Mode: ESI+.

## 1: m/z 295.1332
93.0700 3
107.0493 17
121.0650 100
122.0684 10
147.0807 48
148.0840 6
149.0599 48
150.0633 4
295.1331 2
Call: Ion formula C19H19O3+; adduct and structure open. Estimated probability 0.94. Elutes at 4.0 min.

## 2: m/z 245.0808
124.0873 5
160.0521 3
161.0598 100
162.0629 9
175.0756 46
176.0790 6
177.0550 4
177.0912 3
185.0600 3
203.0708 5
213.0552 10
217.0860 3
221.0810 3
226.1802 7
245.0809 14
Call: Ion formula C14H13O4+; adduct and structure open. Estimated probability 1.00. Elutes at 4.7 min.
Chance of each structure: COc1cc(C=CC2CC(O)=CC(=O)O2)ccc1O as [M+H-H2O]+: 0.09 | COc1ccc(C=Cc2cc(=O)cc(O)o2)cc1 as [M+H]+ (in silico): 0.04 | something else: 0.87

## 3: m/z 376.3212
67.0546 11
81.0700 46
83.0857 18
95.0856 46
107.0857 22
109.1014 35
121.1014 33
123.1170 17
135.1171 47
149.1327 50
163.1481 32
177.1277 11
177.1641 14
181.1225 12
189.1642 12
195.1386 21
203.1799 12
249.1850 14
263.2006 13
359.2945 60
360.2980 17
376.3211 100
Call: Ion formula C24H42NO2+; adduct and structure open. Estimated probability 1.00. Elutes at 4.2 min.

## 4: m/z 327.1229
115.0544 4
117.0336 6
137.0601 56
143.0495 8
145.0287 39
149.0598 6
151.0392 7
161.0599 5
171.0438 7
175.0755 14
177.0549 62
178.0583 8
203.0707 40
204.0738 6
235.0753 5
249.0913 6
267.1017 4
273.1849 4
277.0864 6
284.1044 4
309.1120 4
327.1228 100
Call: Ion formula C19H19O5+; adduct and structure open. Estimated probability 1.00. Elutes at 4.0 min.

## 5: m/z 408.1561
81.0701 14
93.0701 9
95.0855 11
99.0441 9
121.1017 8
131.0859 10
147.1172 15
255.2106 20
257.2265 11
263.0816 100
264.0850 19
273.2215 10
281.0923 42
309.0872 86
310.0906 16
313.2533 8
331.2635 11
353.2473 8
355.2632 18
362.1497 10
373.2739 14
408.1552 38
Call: Likely formula C22H21N3O5 ([M+H]+, ion C22H22N3O5+). Estimated probability 0.95. Elutes at 4.3 min.

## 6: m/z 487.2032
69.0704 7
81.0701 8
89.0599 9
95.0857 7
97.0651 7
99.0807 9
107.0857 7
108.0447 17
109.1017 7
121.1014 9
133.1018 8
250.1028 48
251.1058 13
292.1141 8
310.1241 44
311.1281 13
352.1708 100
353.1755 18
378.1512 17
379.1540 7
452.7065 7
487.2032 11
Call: Likely formula C29H27FN2O4 ([M+H]+, ion C29H28FN2O4+). Estimated probability 0.92. Elutes at 4.5 min.
Chance of each structure for C29H27FN2O4 [M+H]+: CC(C)c1c(C(=O)Nc2ccc(O)cc2)c(-c2ccccc2)c(-c2ccc(F)cc2)n1CCC(=O)O (in silico): 0.22 | something else: 0.78

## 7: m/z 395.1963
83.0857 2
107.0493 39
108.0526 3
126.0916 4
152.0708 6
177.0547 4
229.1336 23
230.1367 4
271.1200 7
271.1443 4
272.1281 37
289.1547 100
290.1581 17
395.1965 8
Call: Likely formula C23H26N2O4 ([M+H]+, ion C23H27N2O4+). Estimated probability 0.96. Elutes at 4.1 min.

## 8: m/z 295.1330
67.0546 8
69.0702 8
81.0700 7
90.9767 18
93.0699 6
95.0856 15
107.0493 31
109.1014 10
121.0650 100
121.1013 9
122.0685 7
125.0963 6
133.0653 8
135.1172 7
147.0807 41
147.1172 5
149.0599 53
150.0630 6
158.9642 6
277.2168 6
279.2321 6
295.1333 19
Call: Ion formula C19H19O3+; adduct and structure open. Estimated probability 0.94. Elutes at 4.6 min.

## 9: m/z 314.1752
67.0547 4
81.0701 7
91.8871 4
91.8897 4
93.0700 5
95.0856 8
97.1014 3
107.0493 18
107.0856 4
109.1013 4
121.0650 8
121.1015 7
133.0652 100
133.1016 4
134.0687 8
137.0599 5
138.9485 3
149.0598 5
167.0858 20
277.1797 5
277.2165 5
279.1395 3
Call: Likely formula C19H20O3 ([M+NH4]+, ion C19H24NO3+). Estimated probability 0.97. Elutes at 4.4 min.

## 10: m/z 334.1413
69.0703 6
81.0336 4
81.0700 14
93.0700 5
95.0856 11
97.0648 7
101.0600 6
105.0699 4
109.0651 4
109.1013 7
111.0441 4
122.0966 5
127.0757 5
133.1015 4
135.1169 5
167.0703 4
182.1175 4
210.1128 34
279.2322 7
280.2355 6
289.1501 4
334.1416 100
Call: Ion formula C19H21NNaO3+; adduct and structure open. This ion alone may not settle the call. Estimated probability 0.94. Elutes at 3.9 min.

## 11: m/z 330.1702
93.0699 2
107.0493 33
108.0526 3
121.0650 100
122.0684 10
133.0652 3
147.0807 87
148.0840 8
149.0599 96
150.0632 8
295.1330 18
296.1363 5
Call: Likely formula C19H20O4 ([M+NH4]+, ion C19H24NO4+). Estimated probability 0.99. Elutes at 4.0 min.
Chance of each structure for C19H20O4 [M+NH4]+: O=C(CCc1cccc(O)c1)CC(=O)CCc1cccc(O)c1 (in silico): 0.21 | something else: 0.79

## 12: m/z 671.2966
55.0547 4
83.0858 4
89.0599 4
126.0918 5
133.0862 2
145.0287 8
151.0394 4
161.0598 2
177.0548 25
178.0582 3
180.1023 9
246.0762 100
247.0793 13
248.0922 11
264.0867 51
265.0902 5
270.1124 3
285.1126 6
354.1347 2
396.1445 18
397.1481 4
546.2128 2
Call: Not annotated. Elutes at 4.4 min.
